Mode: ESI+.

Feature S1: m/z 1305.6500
'168.0649': 0.08 C8H10NO3+; '186.0754': 0.09 C8H12NO4+; '204.0858': 1.00 C8H14NO5+; '205.0892': 0.09; '336.1284': 0.20 C13H22NO9+; '366.1397': 0.07 C14H24NO10+; '498.1817': 0.35; '499.1858': 0.08; '528.1924': 0.19; '630.2249': 0.07
Result: The ion is C62H101N2O27+. (p = 0.98). RT 7.4 min.

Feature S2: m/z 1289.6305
'126.0544': 0.09 C6H8NO2+; '138.0545': 0.07 C7H8NO2+; '168.0649': 0.11 C8H10NO3+; '186.0754': 0.14 C8H12NO4+; '204.0859': 1.00 C8H14NO5+; '205.0893': 0.09; '336.1286': 0.15 C13H22NO9+; '498.1817': 0.28; '499.1856': 0.05; '630.2244': 0.06
Result: The ion is C61H97N2O27+. (p = 0.93). RT 7.5 min.

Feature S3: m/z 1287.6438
'126.0545': 0.11 C6H8NO2+; '168.0650': 0.11 C8H10NO3+; '186.0754': 0.14 C8H12NO4+; '204.0859': 1.00 C8H14NO5+; '205.0892': 0.09; '366.1392': 0.09 C14H24NO10+; '498.1819': 0.11; '528.1921': 0.22; '624.2130': 0.09; '660.2346': 0.09
Result: The ion is C62H99N2O26+. (p = 0.98). RT 7.8 min.

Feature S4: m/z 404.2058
'93.0694': 0.13 C7H9+; '105.0696': 1.00 C8H9+; '106.0730': 0.07; '119.0483': 0.11 C8H7O+; '121.0643': 0.50 C8H9O+; '129.0542': 0.08 C6H9O3+; '147.0645': 0.07 C6H11O4+; '267.1224': 0.18 C14H19O5+; '387.1801': 0.26 C22H27O6+ (NH3 lost); '388.1840': 0.05
Result: Likely formula C22H26O6 ([M+NH4]+, ion C22H30NO6+). (p = 0.94). RT 7.9 min.
Structure candidates for C22H26O6 [M+NH4]+, most likely first: Cc1ccc(C2OC3COC(c4ccc(C)cc4)OC3C(C(O)CO)O2)cc1: 47%; Cc1ccc(C2OCC(C(O)C(O)C3COC(c4ccc(C)cc4)O3)O2)cc1: 9%; Cc1ccccc1C1OC2COC(c3ccccc3C)OC2C(C(O)CO)O1: 4%; Cc1ccc(C2OCC(C3OC(c4ccc(C)cc4)OC3C(O)CO)O2)cc1: 3%; none of these: 37%

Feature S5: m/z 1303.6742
'126.0544': 0.10 C6H8NO2+; '138.0543': 0.07 C7H8NO2+; '168.0648': 0.12 C8H10NO3+; '186.0755': 0.14 C8H12NO4+; '204.0858': 1.00 C8H14NO5+; '205.0894': 0.09; '366.1393': 0.11 C14H24NO10+; '528.1922': 0.26; '624.2135': 0.10; '660.2344': 0.08
Result: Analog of Sarasinoside G (CC(=O)NC1C(OC2COC(OC3CCC4(C)C5=CCC6(C)C(C(C)CC(=O)C=C(C)C)CCC6(C)C5CCC4C3(C)C)C(OC3OC(COC4OCC(O)C(O)C4OC4OC(CO)C(O)C(O)C4O)C(O)C(O)C3NC(C)=O)C2O)OC(CO)C(O)C1O); mass difference +30.0106, +CH2O. Likely C63H102N2O26, observed as [M+H]+. RT 8.1 min.

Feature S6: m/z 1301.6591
'126.0543': 0.09 C6H8NO2+; '138.0544': 0.08 C7H8NO2+; '168.0648': 0.14 C8H10NO3+; '186.0752': 0.15 C8H12NO4+; '204.0859': 1.00 C8H14NO5+; '205.0890': 0.08; '300.1073': 0.05 C13H18NO7+; '528.1922': 0.11; '540.1923': 0.18; '672.2341': 0.05
Result: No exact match. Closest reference: Sarasinoside A1, CC(=O)NC1C(OC2COC(OC3CCC4(C)C5=C(CCC4C3(C)C)C3CCC(C(C)CC(=O)C=C(C)C)C3(C)CC5)C(OC3OC(COC4OC(CO)C(O)C(O)C4OC4OC(CO)C(O)C(O)C4O)C(O)C(O)C3NC(C)=O)C2O)OC(CO)C(O)C1O ([M+H]+ 1289.6637), shifted by +12.0000 (+C). Ion C63H101N2O26+, neutral C63H100N2O26. Treat the relationship as a lead only. RT 8.3 min.

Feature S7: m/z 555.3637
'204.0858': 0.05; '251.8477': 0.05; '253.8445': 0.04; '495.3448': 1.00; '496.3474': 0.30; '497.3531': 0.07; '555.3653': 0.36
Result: Likely formula C32H52O6 ([M+Na]+, ion C32H52NaO6+). (p = 0.99). RT 8.3 min.

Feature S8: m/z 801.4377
'127.0385': 0.12 C6H7O3+; '247.0806': 0.22 C10H15O7+; '248.0832': 0.06; '287.0726': 0.07 C10H16NaO8+; '437.3405': 0.06; '438.3461': 0.07; '741.4183': 1.00; '742.4221': 0.46; '743.4272': 0.11; '801.4390': 0.79 C42H66NaO13+ precursor
Result: Likely formula C42H66O13 ([M+Na]+, ion C42H66NaO13+). (p = 0.98). RT 8.4 min.

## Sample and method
Organism or sample type: Melophlus (sponge)
Method: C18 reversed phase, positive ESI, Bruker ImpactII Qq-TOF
Material: frozen sponge tissue
Setting: Guam
Extract: dichloromethane-methanol (1:1)
Study: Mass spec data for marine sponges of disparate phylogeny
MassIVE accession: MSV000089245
